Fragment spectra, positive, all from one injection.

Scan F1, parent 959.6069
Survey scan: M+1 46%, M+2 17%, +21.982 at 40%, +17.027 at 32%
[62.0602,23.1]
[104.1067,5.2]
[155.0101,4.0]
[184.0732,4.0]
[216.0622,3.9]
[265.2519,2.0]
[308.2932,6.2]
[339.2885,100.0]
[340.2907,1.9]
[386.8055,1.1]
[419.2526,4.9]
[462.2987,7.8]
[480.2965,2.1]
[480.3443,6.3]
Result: Ion formula C46H93N2O14P2+; adduct and structure open. Likely class: Glycerophospholipids. RT 392 s. CE 27.5.
Fragment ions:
62.0602 C2H8NO+
104.1067 C5H14NO+
308.2932 C20H38NO+
339.2885 C21H39O3+
480.3443 C24H51NO6P+

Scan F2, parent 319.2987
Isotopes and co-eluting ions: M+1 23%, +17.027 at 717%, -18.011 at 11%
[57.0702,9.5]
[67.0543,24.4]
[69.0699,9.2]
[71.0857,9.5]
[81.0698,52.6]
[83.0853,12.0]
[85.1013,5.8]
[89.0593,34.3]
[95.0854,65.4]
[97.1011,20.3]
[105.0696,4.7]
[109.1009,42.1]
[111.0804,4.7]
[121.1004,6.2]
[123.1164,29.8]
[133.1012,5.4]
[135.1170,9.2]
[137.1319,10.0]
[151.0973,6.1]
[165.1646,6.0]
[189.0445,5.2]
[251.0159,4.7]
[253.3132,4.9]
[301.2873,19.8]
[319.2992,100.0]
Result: Ion formula C22H39O+; adduct and structure open. RT 396 s. CE 27.5.
Fragment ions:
57.0702 C4H9+
67.0543 C5H7+
69.0699 C5H9+
71.0857 C5H11+
81.0698 C6H9+
83.0853 C6H11+
85.1013 C6H13+
95.0854 C7H11+
97.1011 C7H13+
105.0696 C8H9+
109.1009 C8H13+
111.0804 C7H11O+
121.1004 C9H13+ (loss of C13H26O)
123.1164 C9H15+ (loss of C13H24O)
133.1012 C10H13+ (loss of C12H26O)
135.1170 C10H15+ (loss of C12H24O)
137.1319 C10H17+ (loss of C12H22O)
319.2992 precursor

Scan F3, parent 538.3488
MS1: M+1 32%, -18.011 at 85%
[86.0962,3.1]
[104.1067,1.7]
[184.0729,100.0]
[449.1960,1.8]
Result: Ion C26H53NO8P+, likely [M+H]+ of C26H52NO8P; structure open. Likely class: Glycerophospholipids. RT 388 s. CE 27.5.

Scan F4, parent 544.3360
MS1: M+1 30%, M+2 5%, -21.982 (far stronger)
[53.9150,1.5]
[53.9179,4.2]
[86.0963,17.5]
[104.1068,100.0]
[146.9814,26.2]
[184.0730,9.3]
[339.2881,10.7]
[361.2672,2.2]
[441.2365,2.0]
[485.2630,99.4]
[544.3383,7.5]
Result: LPC 18:1, C26H52NO7P, [M+Na]+ (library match). Double-bond position and branching are not determined. RT 387 s. CE 27.5.
Fragment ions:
86.0963 C5H12N+
104.1068 C5H14NO+
146.9814 C2H5NaO4P+
339.2881 C21H39O3+
441.2365 C21H39NaO6P+ (loss of C5H13NO)
485.2630 C23H43NaO7P+ (loss of C3H9N)
544.3383 precursor

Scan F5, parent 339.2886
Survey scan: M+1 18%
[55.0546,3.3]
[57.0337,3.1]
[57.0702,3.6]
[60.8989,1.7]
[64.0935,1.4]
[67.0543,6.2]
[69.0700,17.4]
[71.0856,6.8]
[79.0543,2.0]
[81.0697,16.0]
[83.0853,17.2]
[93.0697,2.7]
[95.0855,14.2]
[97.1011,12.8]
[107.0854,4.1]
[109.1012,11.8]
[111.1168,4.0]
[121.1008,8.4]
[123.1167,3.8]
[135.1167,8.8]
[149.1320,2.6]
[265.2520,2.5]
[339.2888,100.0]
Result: Ion formula C21H39O3+; adduct and structure open. Likely class: Glycerolipids. RT 394 s. CE 27.5.
Fragment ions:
55.0546 C4H7+
57.0337 C3H5O+
57.0702 C4H9+
67.0543 C5H7+
69.0700 C5H9+
71.0856 C5H11+
79.0543 C6H7+
81.0697 C6H9+
83.0853 C6H11+
93.0697 C7H9+
95.0855 C7H11+
97.1011 C7H13+
107.0854 C8H11+
109.1012 C8H13+
111.1168 C8H15+
121.1008 C9H13+
123.1167 C9H15+
135.1167 C10H15+
149.1320 C11H17+ (loss of C10H22O3)
265.2520 C18H33O+ (loss of C3H6O2)
339.2888 precursor

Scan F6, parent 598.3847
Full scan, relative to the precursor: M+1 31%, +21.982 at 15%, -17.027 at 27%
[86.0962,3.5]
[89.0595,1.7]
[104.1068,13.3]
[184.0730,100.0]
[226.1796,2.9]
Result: Fragments are those of a lysophosphatidylcholine. Mass fits LPC 24:5, C32H56NO7P, as [M+H]+. RT 387 s. CE 27.5.
Fragment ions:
104.1068 C5H14NO+

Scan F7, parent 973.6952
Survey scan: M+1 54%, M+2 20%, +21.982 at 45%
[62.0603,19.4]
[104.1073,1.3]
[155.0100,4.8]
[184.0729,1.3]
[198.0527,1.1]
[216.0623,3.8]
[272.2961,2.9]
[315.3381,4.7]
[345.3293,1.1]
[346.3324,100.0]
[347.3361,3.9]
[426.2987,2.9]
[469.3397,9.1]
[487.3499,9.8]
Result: No annotation. RT 391 s. CE 27.5.

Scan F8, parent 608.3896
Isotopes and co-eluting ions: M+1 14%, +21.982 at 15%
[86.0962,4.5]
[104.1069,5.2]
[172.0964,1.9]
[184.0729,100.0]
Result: Ion formula C30H59NO9P+; adduct and structure open. Likely class: Glycerophospholipids. RT 387 s. CE 27.5.
Fragment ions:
86.0962 C5H12N+
104.1069 C5H14NO+

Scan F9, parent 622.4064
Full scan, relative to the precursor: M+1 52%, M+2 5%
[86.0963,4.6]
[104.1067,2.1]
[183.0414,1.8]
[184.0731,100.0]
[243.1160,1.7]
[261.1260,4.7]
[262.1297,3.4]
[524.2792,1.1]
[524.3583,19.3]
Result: Ion C31H61NO9P+, likely [M]+ of C31H61NO9P; structure open. Likely class: Glycerophospholipids. RT 390 s. CE 27.5.
Fragment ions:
86.0963 C5H12N+
261.1260 C19H17O+

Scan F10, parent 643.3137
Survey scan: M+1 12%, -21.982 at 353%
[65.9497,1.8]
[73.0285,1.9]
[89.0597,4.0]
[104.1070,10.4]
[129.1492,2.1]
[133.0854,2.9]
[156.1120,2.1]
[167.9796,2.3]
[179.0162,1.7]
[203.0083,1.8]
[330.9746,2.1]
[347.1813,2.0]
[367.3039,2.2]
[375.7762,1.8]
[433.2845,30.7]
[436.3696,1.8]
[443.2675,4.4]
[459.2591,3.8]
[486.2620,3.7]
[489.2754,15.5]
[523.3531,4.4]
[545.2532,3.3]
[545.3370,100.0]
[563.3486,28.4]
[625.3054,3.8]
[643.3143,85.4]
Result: Ion C29H53N2NaO8PS+, likely [M+Na]+ of C29H53N2O8PS; structure open. Likely class: Carboxylic acids and derivatives. Another ion of the same compound would help confirm this. RT 387 s. CE 27.5.
Fragment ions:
104.1070 C5H14NO+
545.3370 C29H50N2NaO4S+ (loss of H3PO4)
563.3486 C29H52N2NaO5S+ (loss of HPO3)
643.3143 precursor

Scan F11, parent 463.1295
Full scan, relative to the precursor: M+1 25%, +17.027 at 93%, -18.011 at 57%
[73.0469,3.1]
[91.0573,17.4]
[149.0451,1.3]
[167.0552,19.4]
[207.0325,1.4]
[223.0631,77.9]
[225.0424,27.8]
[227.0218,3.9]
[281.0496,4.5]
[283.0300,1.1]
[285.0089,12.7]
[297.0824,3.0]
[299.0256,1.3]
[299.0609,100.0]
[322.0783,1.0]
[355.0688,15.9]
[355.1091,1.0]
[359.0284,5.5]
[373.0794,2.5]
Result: Tentative composition C23H22F3N2O3S+. Likely class: Organooxygen compounds. RT 385 s. CE 27.5.
Fragment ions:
91.0573 C4H11S+
299.0609 C16H13NO3S+•
355.0688 C19H10F3N2O2+ (loss of C4H12OS)
359.0284 C17H9F2N2O3S+ (loss of C6H13F)

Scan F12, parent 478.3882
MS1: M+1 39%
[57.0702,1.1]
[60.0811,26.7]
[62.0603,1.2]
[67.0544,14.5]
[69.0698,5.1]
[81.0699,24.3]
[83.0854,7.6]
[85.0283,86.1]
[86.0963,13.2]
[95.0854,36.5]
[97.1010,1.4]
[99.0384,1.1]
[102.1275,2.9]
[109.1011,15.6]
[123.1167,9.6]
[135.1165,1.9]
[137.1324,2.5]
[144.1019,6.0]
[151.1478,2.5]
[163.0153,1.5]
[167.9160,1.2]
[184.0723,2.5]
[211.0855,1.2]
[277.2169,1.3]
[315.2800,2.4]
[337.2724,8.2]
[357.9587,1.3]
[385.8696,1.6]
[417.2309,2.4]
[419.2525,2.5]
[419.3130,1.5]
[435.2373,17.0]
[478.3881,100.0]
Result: Fragments are those of a acylcarnitine. Mass fits CAR 22:3, C29H51NO4, as [M+H]+. RT 390 s. CE 27.5.
Fragment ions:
60.0811 C3H10N+
67.0544 C5H7+
69.0698 C5H9+
81.0699 C6H9+
83.0854 C6H11+
85.0283 C4H5O2+
86.0963 C5H12N+
95.0854 C7H11+
109.1011 C8H13+
123.1167 C9H15+
144.1019 C7H14NO2+
337.2724 C21H37O3+ (loss of C8H15NO)
478.3881 precursor

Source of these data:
MS platform: Thermo Q Exactive Orbitrap
Method: positive mode
Run type: pooled QC
Sample: sample source: Heart; genotype: WT; chromatography: Reversed phase; Imtakt Cadenza CD-C18 (150 x 2.1mm, 3um)
Study: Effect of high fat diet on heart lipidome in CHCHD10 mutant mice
